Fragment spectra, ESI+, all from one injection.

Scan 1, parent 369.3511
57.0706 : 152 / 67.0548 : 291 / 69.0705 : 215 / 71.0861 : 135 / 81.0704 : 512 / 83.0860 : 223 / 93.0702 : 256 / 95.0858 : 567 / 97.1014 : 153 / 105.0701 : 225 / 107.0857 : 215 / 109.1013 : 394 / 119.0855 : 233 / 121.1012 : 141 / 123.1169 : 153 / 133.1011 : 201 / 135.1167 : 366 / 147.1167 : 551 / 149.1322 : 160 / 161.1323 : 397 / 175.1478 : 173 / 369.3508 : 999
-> Composition C27H45+; not identified further. Class: Steroids and steroid derivatives. Estimated probability 1.00. RT 0.0 min.
Peak assignments: 57.0706 C4H9+; 67.0548 C5H7+; 69.0705 C5H9+; 71.0861 C5H11+; 81.0704 C6H9+; 83.0860 C6H11+; 93.0702 C7H9+; 95.0858 C7H11+; 97.1014 C7H13+; 105.0701 C8H9+; 107.0857 C8H11+; 109.1013 C8H13+; 119.0855 C9H11+; 121.1012 C9H13+; 123.1169 C9H15+; 133.1011 C10H13+; 135.1167 C10H15+; 147.1167 C11H15+; 149.1322 C11H17+; 161.1323 C12H17+; 175.1478 C13H19+; 369.3508 C27H45+ precursor

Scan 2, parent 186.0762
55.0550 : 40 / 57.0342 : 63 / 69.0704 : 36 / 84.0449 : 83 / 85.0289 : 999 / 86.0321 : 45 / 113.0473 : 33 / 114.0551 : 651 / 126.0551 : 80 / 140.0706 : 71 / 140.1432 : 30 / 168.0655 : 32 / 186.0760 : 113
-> Composition C8H12NO4+; not identified further. Estimated probability 0.99. RT 0.0 min.
Peak assignments: 55.0550 C4H7+; 57.0342 C3H5O+; 84.0449 C4H6NO+; 85.0289 C4H5O2+; 114.0551 C5H8NO2+ (C3H4O2 lost); 126.0551 C6H8NO2+ (C2H4O2 lost); 140.0706 C7H10NO2+ (CH2O2 lost); 186.0760 C8H12NO4+ precursor

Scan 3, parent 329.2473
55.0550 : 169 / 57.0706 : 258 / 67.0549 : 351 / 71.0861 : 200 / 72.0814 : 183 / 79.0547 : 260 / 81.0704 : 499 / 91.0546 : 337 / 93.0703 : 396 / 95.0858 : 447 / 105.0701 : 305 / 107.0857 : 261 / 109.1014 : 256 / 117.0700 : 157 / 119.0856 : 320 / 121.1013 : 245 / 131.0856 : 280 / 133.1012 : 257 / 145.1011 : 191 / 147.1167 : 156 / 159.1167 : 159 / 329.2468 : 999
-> Composition C22H33O2+; not identified further. Estimated probability 1.00. RT 0.1 min.
Peak assignments: 55.0550 C4H7+; 57.0706 C4H9+; 67.0549 C5H7+; 71.0861 C5H11+; 79.0547 C6H7+; 81.0704 C6H9+; 91.0546 C7H7+; 93.0703 C7H9+; 95.0858 C7H11+; 105.0701 C8H9+; 107.0857 C8H11+; 109.1014 C8H13+; 117.0700 C9H9+; 119.0856 C9H11+; 121.1013 C9H13+; 131.0856 C10H11+; 133.1012 C10H13+; 145.1011 C11H13+; 147.1167 C11H15+; 159.1167 C12H15+; 329.2468 C22H33O2+ precursor

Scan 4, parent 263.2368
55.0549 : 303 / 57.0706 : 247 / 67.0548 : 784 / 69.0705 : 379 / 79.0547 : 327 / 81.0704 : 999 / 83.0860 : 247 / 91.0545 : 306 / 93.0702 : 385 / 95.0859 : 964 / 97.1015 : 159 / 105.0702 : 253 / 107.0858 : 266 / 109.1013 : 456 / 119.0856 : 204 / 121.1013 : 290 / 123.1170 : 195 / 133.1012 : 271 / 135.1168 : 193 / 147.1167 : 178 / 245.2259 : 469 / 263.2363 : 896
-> Composition C18H31O+; not identified further. Class: Fatty Acyls. Estimated probability 1.00. RT 0.1 min.
Peak assignments: 55.0549 C4H7+; 57.0706 C4H9+; 67.0548 C5H7+; 69.0705 C5H9+; 79.0547 C6H7+; 81.0704 C6H9+; 83.0860 C6H11+; 91.0545 C7H7+; 93.0702 C7H9+; 95.0859 C7H11+; 97.1015 C7H13+; 105.0702 C8H9+; 107.0858 C8H11+; 109.1013 C8H13+; 119.0856 C9H11+; 121.1013 C9H13+; 123.1170 C9H15+; 133.1012 C10H13+; 135.1168 C10H15+; 147.1167 C11H15+; 245.2259 C18H29+ (H2O lost); 263.2363 C18H31O+ precursor

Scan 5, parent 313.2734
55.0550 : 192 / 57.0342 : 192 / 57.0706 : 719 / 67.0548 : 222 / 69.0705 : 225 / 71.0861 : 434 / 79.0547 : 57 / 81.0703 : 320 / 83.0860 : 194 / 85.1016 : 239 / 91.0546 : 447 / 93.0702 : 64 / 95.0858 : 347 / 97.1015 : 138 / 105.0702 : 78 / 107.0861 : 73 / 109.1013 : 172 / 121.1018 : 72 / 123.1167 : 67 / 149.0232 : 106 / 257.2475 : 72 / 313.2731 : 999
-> Composition C19H37O3+; not identified further. Class: Glycerolipids. Estimated probability 1.00. RT 0.1 min.
Peak assignments: 55.0550 C4H7+; 57.0342 C3H5O+; 57.0706 C4H9+; 67.0548 C5H7+; 69.0705 C5H9+; 71.0861 C5H11+; 79.0547 C6H7+; 81.0703 C6H9+; 83.0860 C6H11+; 85.1016 C6H13+; 91.0546 C7H7+; 93.0702 C7H9+; 95.0858 C7H11+; 97.1015 C7H13+; 105.0702 C8H9+; 107.0861 C8H11+; 109.1013 C8H13+; 121.1018 C9H13+; 123.1167 C9H15+; 257.2475 C16H33O2+ (C3H4O lost); 313.2731 C19H37O3+ precursor

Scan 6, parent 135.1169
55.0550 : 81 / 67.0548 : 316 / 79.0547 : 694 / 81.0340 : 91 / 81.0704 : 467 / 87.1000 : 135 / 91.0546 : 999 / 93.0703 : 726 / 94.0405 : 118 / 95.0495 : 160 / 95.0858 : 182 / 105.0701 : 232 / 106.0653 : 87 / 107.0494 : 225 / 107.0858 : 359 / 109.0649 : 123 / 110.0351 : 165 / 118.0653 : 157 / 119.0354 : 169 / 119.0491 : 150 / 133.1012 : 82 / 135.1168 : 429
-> Composition C10H15+; not identified further. Estimated probability 1.00. RT 0.1 min.
Peak assignments: 55.0550 C4H7+ (C6H8 lost); 67.0548 C5H7+ (C5H8 lost); 79.0547 C6H7+ (C4H8 lost); 81.0704 C6H9+ (C4H6 lost); 91.0546 C7H7+ (C3H8 lost); 93.0703 C7H9+ (C3H6 lost); 95.0858 C7H11+ (C3H4 lost); 105.0701 C8H9+ (C2H6 lost); 107.0858 C8H11+ (C2H4 lost); 135.1168 C10H15+ precursor

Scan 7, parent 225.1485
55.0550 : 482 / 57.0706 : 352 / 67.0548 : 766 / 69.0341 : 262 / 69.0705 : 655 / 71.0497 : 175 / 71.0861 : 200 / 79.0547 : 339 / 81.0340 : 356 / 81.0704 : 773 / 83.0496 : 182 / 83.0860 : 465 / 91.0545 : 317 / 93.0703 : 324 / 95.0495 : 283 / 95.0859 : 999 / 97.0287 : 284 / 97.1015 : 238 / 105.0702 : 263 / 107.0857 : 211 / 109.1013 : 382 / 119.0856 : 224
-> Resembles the [M+H-H2O]+ spectrum of FA 18:3;O2 (m/z 293.2111); the precursor differs by -C5H8. That gives C13H21O3+. The scaffold is a hypothesis. RT 0.1 min.
Peak assignments: 55.0550 C4H7+; 67.0548 C5H7+; 69.0341 C4H5O+; 69.0705 C5H9+; 71.0497 C4H7O+; 79.0547 C6H7+; 81.0340 C5H5O+; 81.0704 C6H9+; 83.0496 C5H7O+; 83.0860 C6H11+; 91.0545 C7H7+; 93.0703 C7H9+; 95.0495 C6H7O+; 95.0859 C7H11+; 97.1015 C7H13+; 105.0702 C8H9+; 107.0857 C8H11+; 109.1013 C8H13+; 119.0856 C9H11+

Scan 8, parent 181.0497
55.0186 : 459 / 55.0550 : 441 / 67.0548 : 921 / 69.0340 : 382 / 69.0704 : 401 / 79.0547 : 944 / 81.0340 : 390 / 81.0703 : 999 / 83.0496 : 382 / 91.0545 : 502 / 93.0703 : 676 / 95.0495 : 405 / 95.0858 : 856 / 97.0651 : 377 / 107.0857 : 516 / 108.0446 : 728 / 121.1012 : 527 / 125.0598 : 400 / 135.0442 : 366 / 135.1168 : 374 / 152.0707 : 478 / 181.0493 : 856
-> The ion is best explained as C9H9O4+. RT 0.1 min.
Peak assignments: 55.0186 C3H3O+; 67.0548 C5H7+; 69.0340 C4H5O+; 79.0547 C6H7+; 81.0340 C5H5O+; 81.0703 C6H9+ (C3O4 lost); 83.0496 C5H7O+ (C4H2O3 lost); 91.0545 C7H7+ (C2H2O4 lost); 93.0703 C7H9+ (C2O4 lost); 95.0495 C6H7O+ (C3H2O3 lost); 97.0651 C6H9O+ (C3O3 lost); 125.0598 C7H9O2+ (C2O2 lost); 135.0442 C8H7O2+ (CH2O2 lost); 181.0493 C9H9O4+ precursor

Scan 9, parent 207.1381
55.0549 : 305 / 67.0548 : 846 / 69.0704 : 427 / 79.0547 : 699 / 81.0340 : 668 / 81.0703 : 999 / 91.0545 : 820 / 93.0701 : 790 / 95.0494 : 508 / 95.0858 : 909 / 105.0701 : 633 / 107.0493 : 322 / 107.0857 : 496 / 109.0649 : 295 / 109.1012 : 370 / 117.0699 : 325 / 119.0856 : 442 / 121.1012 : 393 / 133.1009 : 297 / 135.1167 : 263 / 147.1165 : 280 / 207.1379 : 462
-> The ion is best explained as C13H19O2+. RT 0.1 min.
Peak assignments: 55.0549 C4H7+; 67.0548 C5H7+; 69.0704 C5H9+; 79.0547 C6H7+; 81.0340 C5H5O+; 81.0703 C6H9+; 91.0545 C7H7+; 93.0701 C7H9+; 95.0494 C6H7O+; 95.0858 C7H11+; 105.0701 C8H9+; 107.0493 C7H7O+; 107.0857 C8H11+; 109.0649 C7H9O+ (C6H10O lost); 109.1012 C8H13+ (C5H6O2 lost); 117.0699 C9H9+ (C4H10O2 lost); 119.0856 C9H11+ (C4H8O2 lost); 121.1012 C9H13+ (C4H6O2 lost); 133.1009 C10H13+ (C3H6O2 lost); 135.1167 C10H15+ (C3H4O2 lost); 147.1165 C11H15+ (C2H4O2 lost); 207.1379 C13H19O2+ precursor

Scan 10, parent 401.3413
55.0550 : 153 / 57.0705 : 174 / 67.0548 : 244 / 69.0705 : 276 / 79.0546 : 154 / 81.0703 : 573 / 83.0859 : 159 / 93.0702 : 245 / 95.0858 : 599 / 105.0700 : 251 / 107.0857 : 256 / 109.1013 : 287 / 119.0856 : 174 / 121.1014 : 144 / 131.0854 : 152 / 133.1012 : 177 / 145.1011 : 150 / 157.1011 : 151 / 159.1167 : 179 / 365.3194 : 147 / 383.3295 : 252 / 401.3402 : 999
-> Ion C27H45O2+, likely [M+H]+ of C27H44O2; structure open. Class: Steroids and steroid derivatives. Estimated probability 0.92. RT 0.1 min.
Peak assignments: 55.0550 C4H7+; 57.0705 C4H9+; 67.0548 C5H7+; 69.0705 C5H9+; 79.0546 C6H7+; 81.0703 C6H9+; 83.0859 C6H11+; 93.0702 C7H9+; 95.0858 C7H11+; 105.0700 C8H9+; 107.0857 C8H11+; 109.1013 C8H13+; 119.0856 C9H11+; 121.1014 C9H13+; 131.0854 C10H11+; 133.1012 C10H13+; 145.1011 C11H13+; 157.1011 C12H13+; 159.1167 C12H15+; 401.3402 C27H45O2+ precursor
Ranked candidates for C27H44O2 [M+H]+: 7-Oxocholesterol, CC(C)CCCC(C)C1CCC2C3C(=O)C=C4CC(O)CCC4(C)C3CCC12C (0.30); 7-Dehydrocholesterol 5,6-oxide, CC(C)CCCC(C)C1CCC2C3=CC4OC45CC(O)CCC5(C)C3CCC21C (0.08); C=C1CC(O)C(O)CC1=CC=C1CCCC2(C)C1CCC2C(C)CCCC(C)C (0.06); alfacalcidol, C=C1C(=CC=C2CCCC3(C)C2CCC3C(C)CCCC(C)C)CC(O)CC1O (0.06); CC(C)CCCC(C)C1CCC2C3CC(=O)C4C(=O)CCCC4(C)C3CCC12C (0.04); other (0.46)

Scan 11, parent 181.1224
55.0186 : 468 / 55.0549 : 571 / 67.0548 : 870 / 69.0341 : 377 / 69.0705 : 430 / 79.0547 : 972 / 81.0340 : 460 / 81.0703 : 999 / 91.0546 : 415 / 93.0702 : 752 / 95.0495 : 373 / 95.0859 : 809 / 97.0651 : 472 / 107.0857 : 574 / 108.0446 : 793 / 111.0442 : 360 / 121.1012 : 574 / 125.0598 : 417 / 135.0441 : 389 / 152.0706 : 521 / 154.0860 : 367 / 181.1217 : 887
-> Composition C11H17O2+; not identified further. Estimated probability 1.00. RT 0.1 min.
Peak assignments: 55.0186 C3H3O+; 55.0549 C4H7+; 67.0548 C5H7+; 69.0341 C4H5O+; 69.0705 C5H9+; 79.0547 C6H7+; 81.0340 C5H5O+; 81.0703 C6H9+; 91.0546 C7H7+ (C4H10O2 lost); 93.0702 C7H9+ (C4H8O2 lost); 95.0495 C6H7O+ (C5H10O lost); 95.0859 C7H11+ (C4H6O2 lost); 97.0651 C6H9O+ (C5H8O lost); 107.0857 C8H11+ (C3H6O2 lost); 111.0442 C6H7O2+ (C5H10 lost); 121.1012 C9H13+ (C2H4O2 lost); 125.0598 C7H9O2+ (C4H8 lost); 181.1217 C11H17O2+ precursor

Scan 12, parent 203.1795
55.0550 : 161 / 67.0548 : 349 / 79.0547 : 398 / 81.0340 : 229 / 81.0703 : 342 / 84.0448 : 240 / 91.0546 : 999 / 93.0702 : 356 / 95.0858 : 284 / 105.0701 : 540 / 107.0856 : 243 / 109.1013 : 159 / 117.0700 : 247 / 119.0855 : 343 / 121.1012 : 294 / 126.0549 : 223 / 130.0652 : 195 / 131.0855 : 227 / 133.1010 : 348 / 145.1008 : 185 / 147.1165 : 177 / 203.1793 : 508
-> Level 4: C15H23+. RT 0.1 min.
Peak assignments: 55.0550 C4H7+; 67.0548 C5H7+; 79.0547 C6H7+; 81.0703 C6H9+; 91.0546 C7H7+; 93.0702 C7H9+; 95.0858 C7H11+; 105.0701 C8H9+ (C7H14 lost); 107.0856 C8H11+ (C7H12 lost); 109.1013 C8H13+ (C7H10 lost); 117.0700 C9H9+ (C6H14 lost); 119.0855 C9H11+ (C6H12 lost); 121.1012 C9H13+ (C6H10 lost); 131.0855 C10H11+ (C5H12 lost); 133.1010 C10H13+ (C5H10 lost); 145.1008 C11H13+ (C4H10 lost); 147.1165 C11H15+ (C4H8 lost); 203.1793 C15H23+ precursor

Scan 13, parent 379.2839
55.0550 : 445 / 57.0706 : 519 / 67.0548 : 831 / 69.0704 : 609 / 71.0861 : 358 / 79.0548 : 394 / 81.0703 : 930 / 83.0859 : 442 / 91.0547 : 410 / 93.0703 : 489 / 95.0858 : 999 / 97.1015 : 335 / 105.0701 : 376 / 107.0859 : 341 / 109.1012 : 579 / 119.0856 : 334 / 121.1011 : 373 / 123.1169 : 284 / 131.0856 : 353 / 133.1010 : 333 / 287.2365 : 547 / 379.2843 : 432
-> Composition C23H39O4+; not identified further. Estimated probability 1.00. RT 0.1 min.
Peak assignments: 55.0550 C4H7+; 57.0706 C4H9+; 67.0548 C5H7+; 69.0704 C5H9+; 71.0861 C5H11+; 79.0548 C6H7+; 81.0703 C6H9+; 83.0859 C6H11+; 91.0547 C7H7+; 93.0703 C7H9+; 95.0858 C7H11+; 97.1015 C7H13+; 105.0701 C8H9+; 107.0859 C8H11+; 109.1012 C8H13+; 119.0856 C9H11+; 121.1011 C9H13+; 123.1169 C9H15+; 131.0856 C10H11+; 133.1010 C10H13+; 287.2365 C20H31O+ (C3H8O3 lost); 379.2843 C23H39O4+ precursor

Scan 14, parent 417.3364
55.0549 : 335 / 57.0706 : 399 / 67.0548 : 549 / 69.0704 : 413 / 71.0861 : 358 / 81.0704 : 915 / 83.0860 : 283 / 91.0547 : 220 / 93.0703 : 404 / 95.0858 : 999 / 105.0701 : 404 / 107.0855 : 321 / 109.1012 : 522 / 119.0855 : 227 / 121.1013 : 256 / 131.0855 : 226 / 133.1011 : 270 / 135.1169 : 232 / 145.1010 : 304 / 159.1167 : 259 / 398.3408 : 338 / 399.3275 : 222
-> Composition C27H45O3+; not identified further. Estimated probability 1.00. RT 0.1 min.
Peak assignments: 55.0549 C4H7+; 57.0706 C4H9+; 67.0548 C5H7+; 69.0704 C5H9+; 71.0861 C5H11+; 81.0704 C6H9+; 83.0860 C6H11+; 91.0547 C7H7+; 93.0703 C7H9+; 95.0858 C7H11+; 105.0701 C8H9+; 107.0855 C8H11+; 109.1012 C8H13+; 119.0855 C9H11+; 121.1013 C9H13+; 131.0855 C10H11+; 133.1011 C10H13+; 135.1169 C10H15+; 145.1010 C11H13+; 159.1167 C12H15+; 399.3275 C27H43O2+ (H2O lost)

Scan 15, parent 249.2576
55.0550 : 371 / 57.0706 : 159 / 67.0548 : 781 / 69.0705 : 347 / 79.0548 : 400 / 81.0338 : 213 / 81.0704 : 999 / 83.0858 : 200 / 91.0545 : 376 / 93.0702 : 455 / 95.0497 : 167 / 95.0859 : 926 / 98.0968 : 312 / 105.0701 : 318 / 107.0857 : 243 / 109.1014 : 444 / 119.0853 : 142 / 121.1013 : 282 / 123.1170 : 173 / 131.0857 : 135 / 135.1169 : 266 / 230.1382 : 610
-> Composition C18H33+; not identified further. Estimated probability 1.00. RT 0.2 min.
Peak assignments: 55.0550 C4H7+; 57.0706 C4H9+; 67.0548 C5H7+; 69.0705 C5H9+; 79.0548 C6H7+; 81.0704 C6H9+; 83.0858 C6H11+; 93.0702 C7H9+; 95.0859 C7H11+; 107.0857 C8H11+; 109.1014 C8H13+; 121.1013 C9H13+; 123.1170 C9H15+; 135.1169 C10H15+

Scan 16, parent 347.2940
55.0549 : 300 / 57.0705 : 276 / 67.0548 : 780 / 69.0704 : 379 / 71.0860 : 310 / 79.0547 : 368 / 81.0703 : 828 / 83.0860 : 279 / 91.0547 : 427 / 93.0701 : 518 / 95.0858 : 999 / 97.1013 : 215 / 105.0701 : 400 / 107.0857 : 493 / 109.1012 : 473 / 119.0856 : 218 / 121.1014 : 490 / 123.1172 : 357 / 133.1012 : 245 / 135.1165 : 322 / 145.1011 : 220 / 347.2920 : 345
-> Composition C23H39O2+; not identified further. Estimated probability 0.99. RT 0.2 min.
Peak assignments: 55.0549 C4H7+; 57.0705 C4H9+; 67.0548 C5H7+; 69.0704 C5H9+; 71.0860 C5H11+; 79.0547 C6H7+; 81.0703 C6H9+; 83.0860 C6H11+; 91.0547 C7H7+; 93.0701 C7H9+; 95.0858 C7H11+; 97.1013 C7H13+; 105.0701 C8H9+; 107.0857 C8H11+; 109.1012 C8H13+; 119.0856 C9H11+; 121.1014 C9H13+; 123.1172 C9H15+; 133.1012 C10H13+; 135.1165 C10H15+; 145.1011 C11H13+; 347.2920 C23H39O2+ precursor

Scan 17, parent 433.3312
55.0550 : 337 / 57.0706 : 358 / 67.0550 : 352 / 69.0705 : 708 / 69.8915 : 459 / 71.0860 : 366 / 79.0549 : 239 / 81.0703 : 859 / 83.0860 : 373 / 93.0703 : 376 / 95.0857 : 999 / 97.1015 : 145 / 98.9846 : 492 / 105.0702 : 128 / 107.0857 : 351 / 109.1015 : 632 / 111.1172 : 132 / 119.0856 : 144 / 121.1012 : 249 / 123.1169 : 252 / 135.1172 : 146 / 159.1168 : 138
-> Composition C27H45O4+; not identified further. Class: Steroids and steroid derivatives. Estimated probability 1.00. RT 0.2 min.
Peak assignments: 55.0550 C4H7+; 57.0706 C4H9+; 67.0550 C5H7+; 69.0705 C5H9+; 71.0860 C5H11+; 79.0549 C6H7+; 81.0703 C6H9+; 83.0860 C6H11+; 93.0703 C7H9+; 95.0857 C7H11+; 97.1015 C7H13+; 105.0702 C8H9+; 107.0857 C8H11+; 109.1015 C8H13+; 111.1172 C8H15+; 119.0856 C9H11+; 121.1012 C9H13+; 123.1169 C9H15+; 135.1172 C10H15+; 159.1168 C12H15+

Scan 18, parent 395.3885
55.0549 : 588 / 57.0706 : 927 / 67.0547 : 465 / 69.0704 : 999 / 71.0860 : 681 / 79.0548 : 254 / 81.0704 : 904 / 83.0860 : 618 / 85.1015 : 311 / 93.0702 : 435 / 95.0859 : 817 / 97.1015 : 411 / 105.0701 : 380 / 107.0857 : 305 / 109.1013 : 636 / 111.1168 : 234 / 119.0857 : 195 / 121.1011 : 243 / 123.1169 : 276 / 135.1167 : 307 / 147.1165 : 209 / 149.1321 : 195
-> Composition C26H51O2+; not identified further. Estimated probability 0.98. RT 0.2 min.
Peak assignments: 55.0549 C4H7+; 57.0706 C4H9+; 67.0547 C5H7+; 69.0704 C5H9+; 71.0860 C5H11+; 79.0548 C6H7+; 81.0704 C6H9+; 83.0860 C6H11+; 85.1015 C6H13+; 93.0702 C7H9+; 95.0859 C7H11+; 97.1015 C7H13+; 105.0701 C8H9+; 107.0857 C8H11+; 109.1013 C8H13+; 111.1168 C8H15+; 119.0857 C9H11+; 121.1011 C9H13+; 123.1169 C9H15+; 135.1167 C10H15+; 147.1165 C11H15+; 149.1321 C11H17+

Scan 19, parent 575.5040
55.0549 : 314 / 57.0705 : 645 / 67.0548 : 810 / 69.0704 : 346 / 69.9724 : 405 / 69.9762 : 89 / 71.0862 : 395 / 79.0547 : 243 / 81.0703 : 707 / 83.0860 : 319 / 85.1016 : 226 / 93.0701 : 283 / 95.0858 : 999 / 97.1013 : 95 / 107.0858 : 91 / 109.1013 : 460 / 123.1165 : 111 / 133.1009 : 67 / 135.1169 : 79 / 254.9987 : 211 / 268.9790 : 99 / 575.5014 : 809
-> Ion C37H67O4+, likely [M+H-H2O]+ of C37H68O5; structure open. Class: Glycerolipids. Estimated probability 0.91. RT 0.2 min.
Peak assignments: 55.0549 C4H7+; 57.0705 C4H9+; 67.0548 C5H7+; 69.0704 C5H9+; 71.0862 C5H11+; 79.0547 C6H7+; 81.0703 C6H9+; 83.0860 C6H11+; 85.1016 C6H13+; 93.0701 C7H9+; 95.0858 C7H11+; 97.1013 C7H13+; 107.0858 C8H11+; 109.1013 C8H13+; 123.1165 C9H15+; 133.1009 C10H13+; 135.1169 C10H15+; 575.5014 C37H67O4+ precursor

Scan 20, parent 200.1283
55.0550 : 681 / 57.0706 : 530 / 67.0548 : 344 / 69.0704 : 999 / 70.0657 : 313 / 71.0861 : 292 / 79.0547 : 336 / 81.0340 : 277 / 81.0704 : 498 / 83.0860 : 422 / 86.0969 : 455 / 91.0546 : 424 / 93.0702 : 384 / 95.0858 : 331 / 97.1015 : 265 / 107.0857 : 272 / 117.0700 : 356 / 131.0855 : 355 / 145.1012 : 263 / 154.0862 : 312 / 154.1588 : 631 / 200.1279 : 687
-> Composition C10H18NO3+; not identified further. Estimated probability 0.91. RT 0.2 min.
Peak assignments: 55.0550 C4H7+; 57.0706 C4H9+; 67.0548 C5H7+; 69.0704 C5H9+; 71.0861 C5H11+; 79.0547 C6H7+; 81.0340 C5H5O+; 81.0704 C6H9+; 83.0860 C6H11+; 91.0546 C7H7+; 93.0702 C7H9+; 95.0858 C7H11+; 97.1015 C7H13+; 107.0857 C8H11+ (C2H7NO3 lost); 117.0700 C9H9+ (CH9NO3 lost); 154.0862 C8H12NO2+ (C2H6O lost); 200.1279 C10H18NO3+ precursor

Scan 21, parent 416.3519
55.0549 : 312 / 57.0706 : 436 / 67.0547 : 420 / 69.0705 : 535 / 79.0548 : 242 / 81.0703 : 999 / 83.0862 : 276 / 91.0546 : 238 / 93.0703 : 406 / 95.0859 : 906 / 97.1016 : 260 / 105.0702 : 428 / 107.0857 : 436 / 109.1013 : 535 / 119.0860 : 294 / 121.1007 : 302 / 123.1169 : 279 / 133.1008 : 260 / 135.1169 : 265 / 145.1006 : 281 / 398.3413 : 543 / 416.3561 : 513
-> No confident match or formula. RT 0.2 min.

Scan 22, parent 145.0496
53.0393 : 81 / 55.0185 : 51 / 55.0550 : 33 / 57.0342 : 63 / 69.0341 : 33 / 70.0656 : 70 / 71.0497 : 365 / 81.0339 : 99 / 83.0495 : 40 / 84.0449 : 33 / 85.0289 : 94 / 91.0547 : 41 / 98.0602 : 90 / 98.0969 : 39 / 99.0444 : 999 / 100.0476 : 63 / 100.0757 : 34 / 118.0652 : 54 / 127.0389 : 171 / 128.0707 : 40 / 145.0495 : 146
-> Composition C6H9O4+; not identified further. Estimated probability 1.00. RT 0.2 min.
Peak assignments: 53.0393 C4H5+ (C2H4O4 lost); 55.0185 C3H3O+ (C3H6O3 lost); 57.0342 C3H5O+ (C3H4O3 lost); 71.0497 C4H7O+ (C2H2O3 lost); 81.0339 C5H5O+ (CH2O2 + H2O lost); 85.0289 C4H5O2+ (C2H4O2 lost); 99.0444 C5H7O2+ (CH2O2 lost); 127.0389 C6H7O3+ (H2O lost); 145.0495 C6H9O4+ precursor

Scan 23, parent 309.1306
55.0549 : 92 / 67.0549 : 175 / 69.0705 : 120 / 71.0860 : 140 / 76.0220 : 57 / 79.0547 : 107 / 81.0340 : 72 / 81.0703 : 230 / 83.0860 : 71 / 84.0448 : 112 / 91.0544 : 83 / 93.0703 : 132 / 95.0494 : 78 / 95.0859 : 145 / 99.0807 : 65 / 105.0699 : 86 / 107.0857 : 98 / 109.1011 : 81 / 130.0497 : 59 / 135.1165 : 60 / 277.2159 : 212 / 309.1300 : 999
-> Composition C12H17N6O4+; not identified further. Another ion of the same compound would help confirm this. Estimated probability 0.97. RT 0.3 min.
Peak assignments: 55.0549 C4H7+; 67.0549 C5H7+; 69.0705 C5H9+; 71.0860 C5H11+; 79.0547 C6H7+; 81.0340 C5H5O+; 81.0703 C6H9+; 83.0860 C6H11+; 84.0448 C4H6NO+; 91.0544 C7H7+; 93.0703 C7H9+; 95.0494 C6H7O+; 95.0859 C7H11+; 99.0807 C6H11O+; 105.0699 C8H9+; 107.0857 C8H11+; 109.1011 C8H13+; 130.0497 C5H8NO3+; 309.1300 C12H17N6O4+ precursor

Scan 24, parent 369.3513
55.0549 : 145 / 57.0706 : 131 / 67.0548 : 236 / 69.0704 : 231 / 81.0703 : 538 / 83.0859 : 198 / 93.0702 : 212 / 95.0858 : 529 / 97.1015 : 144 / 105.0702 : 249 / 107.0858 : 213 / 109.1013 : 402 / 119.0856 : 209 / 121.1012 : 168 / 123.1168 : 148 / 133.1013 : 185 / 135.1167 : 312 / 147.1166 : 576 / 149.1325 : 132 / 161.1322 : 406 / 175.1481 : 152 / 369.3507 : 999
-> Composition C27H45+; not identified further. Class: Steroids and steroid derivatives. Estimated probability 1.00. RT 0.4 min.
Peak assignments: 55.0549 C4H7+; 57.0706 C4H9+; 67.0548 C5H7+; 69.0704 C5H9+; 81.0703 C6H9+; 83.0859 C6H11+; 93.0702 C7H9+; 95.0858 C7H11+; 97.1015 C7H13+; 105.0702 C8H9+; 107.0858 C8H11+; 109.1013 C8H13+; 119.0856 C9H11+; 121.1012 C9H13+; 123.1168 C9H15+; 133.1013 C10H13+; 135.1167 C10H15+; 147.1166 C11H15+; 149.1325 C11H17+; 161.1322 C12H17+; 175.1481 C13H19+; 369.3507 C27H45+ precursor

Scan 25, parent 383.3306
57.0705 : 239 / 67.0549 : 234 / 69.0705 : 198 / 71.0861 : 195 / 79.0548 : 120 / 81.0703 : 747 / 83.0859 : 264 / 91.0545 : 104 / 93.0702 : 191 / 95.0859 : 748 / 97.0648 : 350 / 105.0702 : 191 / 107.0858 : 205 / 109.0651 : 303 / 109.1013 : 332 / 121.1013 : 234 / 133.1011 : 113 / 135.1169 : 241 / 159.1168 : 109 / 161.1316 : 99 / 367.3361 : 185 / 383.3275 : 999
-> Not annotated. RT 0.4 min.

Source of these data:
Instrument: Q Exactive Plus
Study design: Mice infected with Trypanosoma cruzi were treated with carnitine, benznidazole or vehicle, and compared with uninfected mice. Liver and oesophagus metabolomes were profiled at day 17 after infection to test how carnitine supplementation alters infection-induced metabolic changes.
Sample metadata: method: C8 column, positive mode, Q Exactive Plus; run type: blank
Data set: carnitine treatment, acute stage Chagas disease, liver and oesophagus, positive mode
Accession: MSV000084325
